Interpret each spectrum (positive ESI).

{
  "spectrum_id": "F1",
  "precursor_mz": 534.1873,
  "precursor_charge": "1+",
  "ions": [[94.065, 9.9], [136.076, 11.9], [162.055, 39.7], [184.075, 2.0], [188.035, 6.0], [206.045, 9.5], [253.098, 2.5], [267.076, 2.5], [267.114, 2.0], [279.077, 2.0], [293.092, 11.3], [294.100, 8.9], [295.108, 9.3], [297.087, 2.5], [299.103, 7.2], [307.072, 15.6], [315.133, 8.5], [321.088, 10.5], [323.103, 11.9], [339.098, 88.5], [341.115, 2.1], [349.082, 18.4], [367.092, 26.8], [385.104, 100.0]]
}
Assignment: Likely formula C28H27N3O8 ([M+H]+, ion C28H28N3O8+). Retention time: 7.8 min.
Assigned peaks: 94.065 = C6H8N+; 136.076 = C8H10NO+; 162.055 = C9H8NO2+; 188.035 = C10H6NO3+; 206.045 = C10H8NO4+; 293.092 = C17H13N2O3+; 295.108 = C17H15N2O3+; 299.103 = C16H15N2O4+; 307.072 = C17H11N2O4+; 315.133 = C17H19N2O4+; 321.088 = C18H13N2O4+; 323.103 = C18H15N2O4+; 339.098 = C18H15N2O5+; 349.082 = C19H13N2O5+; 367.092 = C19H15N2O6+; 385.104 = C19H17N2O7+

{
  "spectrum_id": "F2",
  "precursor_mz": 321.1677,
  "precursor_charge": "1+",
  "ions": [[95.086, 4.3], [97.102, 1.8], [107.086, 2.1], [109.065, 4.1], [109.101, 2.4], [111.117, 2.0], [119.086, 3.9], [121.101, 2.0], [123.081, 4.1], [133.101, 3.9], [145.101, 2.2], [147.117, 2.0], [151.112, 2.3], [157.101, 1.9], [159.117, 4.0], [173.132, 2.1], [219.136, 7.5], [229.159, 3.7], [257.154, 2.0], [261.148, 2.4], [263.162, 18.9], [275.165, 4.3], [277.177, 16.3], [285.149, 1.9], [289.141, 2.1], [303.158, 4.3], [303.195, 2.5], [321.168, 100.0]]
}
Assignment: Likely formula C16H26O5 ([M+Na]+, ion C16H26NaO5+). Retention time: 7.7 min.
Assigned peaks: 95.086 = C7H11+; 97.102 = C7H13+; 107.086 = C8H11+; 109.065 = C7H9O+; 109.101 = C8H13+; 111.117 = C8H15+; 119.086 = C9H11+; 121.101 = C9H13+; 123.081 = C8H11O+; 133.101 = C10H13+; 145.101 = C11H13+; 147.117 = C11H15+; 151.112 = C10H15O+; 157.101 = C12H13+; 159.117 = C12H15+; 173.132 = C13H17+; 219.136 = C12H20NaO2+; 229.159 = C16H21O+ loss of H5NaO4; 261.148 = C16H21O3+ loss of H5NaO2; 263.162 = C14H24NaO3+ loss of C2H2O2; 277.177 = C15H26NaO3+ loss of CO2; 289.141 = C15H22NaO4+ loss of CH4O; 303.158 = C16H24NaO4+ loss of H2O; 321.168 = C16H26NaO5+ precursor

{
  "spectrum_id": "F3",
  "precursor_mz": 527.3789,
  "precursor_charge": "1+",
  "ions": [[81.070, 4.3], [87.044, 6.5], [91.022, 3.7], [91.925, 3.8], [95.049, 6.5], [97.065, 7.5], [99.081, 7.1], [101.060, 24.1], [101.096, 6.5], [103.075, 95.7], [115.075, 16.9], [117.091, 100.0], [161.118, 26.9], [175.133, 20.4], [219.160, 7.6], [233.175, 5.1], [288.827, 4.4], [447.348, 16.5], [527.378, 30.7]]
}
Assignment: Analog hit: PPG (8) | CC(O)COC(C)COC(C)COC(C)COC(C)COC(C)COC(C)COC(C)CO | [M+H]+ | delta +44.0262 | +C2H4O. 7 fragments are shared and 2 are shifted. So [M+H]+ of C26H54O10. Treat the relationship as a lead only. Retention time: 7.7 min.
Assigned peaks: 99.081 = C6H11O+; 101.060 = C5H9O2+; 101.096 = C6H13O+; 103.075 = C5H11O2+; 115.075 = C6H11O2+; 117.091 = C6H13O2+; 161.118 = C8H17O3+; 175.133 = C9H19O3+; 219.160 = C11H23O4+; 233.175 = C12H25O4+; 527.378 = C26H55O10+ precursor

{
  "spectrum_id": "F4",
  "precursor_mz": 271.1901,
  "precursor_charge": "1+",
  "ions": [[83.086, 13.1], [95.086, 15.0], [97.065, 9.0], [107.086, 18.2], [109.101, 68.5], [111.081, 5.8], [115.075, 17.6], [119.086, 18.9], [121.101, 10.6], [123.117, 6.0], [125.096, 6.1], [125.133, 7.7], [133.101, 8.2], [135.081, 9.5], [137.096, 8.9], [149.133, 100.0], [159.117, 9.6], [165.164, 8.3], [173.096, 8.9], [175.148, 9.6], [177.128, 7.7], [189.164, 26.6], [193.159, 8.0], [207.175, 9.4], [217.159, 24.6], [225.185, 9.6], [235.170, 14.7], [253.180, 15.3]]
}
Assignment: Likely formula C15H26O4 ([M+H]+, ion C15H27O4+). Retention time: 7.7 min.
Assigned peaks: 83.086 = C6H11+; 95.086 = C7H11+; 97.065 = C6H9O+; 107.086 = C8H11+; 109.101 = C8H13+; 111.081 = C7H11O+; 115.075 = C6H11O2+; 119.086 = C9H11+; 121.101 = C9H13+; 123.117 = C9H15+; 125.096 = C8H13O+; 125.133 = C9H17+; 133.101 = C10H13+; 135.081 = C9H11O+; 137.096 = C9H13O+; 149.133 = C11H17+; 159.117 = C12H15+; 165.164 = C12H21+; 173.096 = C12H13O+ loss of C3H14O3; 175.148 = C13H19+ loss of C2H8O4; 177.128 = C12H17O+ loss of C3H10O3; 189.164 = C14H21+ loss of CH6O4; 193.159 = C13H21O+ loss of C2H6O3; 207.175 = C14H23O+ loss of CH2O2 + H2O; 217.159 = C15H21O+ loss of 3 H2O; 225.185 = C14H25O2+ loss of CH2O2; 235.170 = C15H23O2+ loss of 2 H2O; 253.180 = C15H25O3+ loss of H2O

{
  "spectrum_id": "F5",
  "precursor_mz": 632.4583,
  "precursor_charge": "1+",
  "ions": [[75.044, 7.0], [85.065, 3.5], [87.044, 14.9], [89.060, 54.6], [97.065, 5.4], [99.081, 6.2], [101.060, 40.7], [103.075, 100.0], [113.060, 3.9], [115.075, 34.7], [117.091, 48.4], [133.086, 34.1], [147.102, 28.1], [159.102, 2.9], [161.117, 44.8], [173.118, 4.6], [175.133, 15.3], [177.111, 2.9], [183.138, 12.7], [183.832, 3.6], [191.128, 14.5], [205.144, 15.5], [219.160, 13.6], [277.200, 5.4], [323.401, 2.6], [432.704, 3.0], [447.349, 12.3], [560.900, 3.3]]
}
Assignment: Likely formula C30H62O12 ([M+NH4]+, ion C30H66NO12+). Likely class: Organooxygen compounds. Retention time: 7.7 min.
Assigned peaks: 75.044 = C3H7O2+; 87.044 = C4H7O2+; 89.060 = C4H9O2+; 97.065 = C6H9O+; 99.081 = C6H11O+; 101.060 = C5H9O2+; 103.075 = C5H11O2+; 115.075 = C6H11O2+; 117.091 = C6H13O2+; 133.086 = C6H13O3+; 147.102 = C7H15O3+; 161.117 = C8H17O3+; 175.133 = C9H19O3+; 183.138 = C11H19O2+; 191.128 = C9H19O4+; 205.144 = C10H21O4+; 219.160 = C11H23O4+

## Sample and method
Sample origin: Pseudo-nitzschia galaxiae
MS platform: Q-Exactive
Preparation in this study: Solid phase extraction (PPL) of water, eluted with methanol; reverse phase C18 LC-MS, Q Exactive, positive electrospray.
This injection: extract: filtered (DOM); material: culture dissolved organic matter
Title: Pseudonitzschia Metabolomes
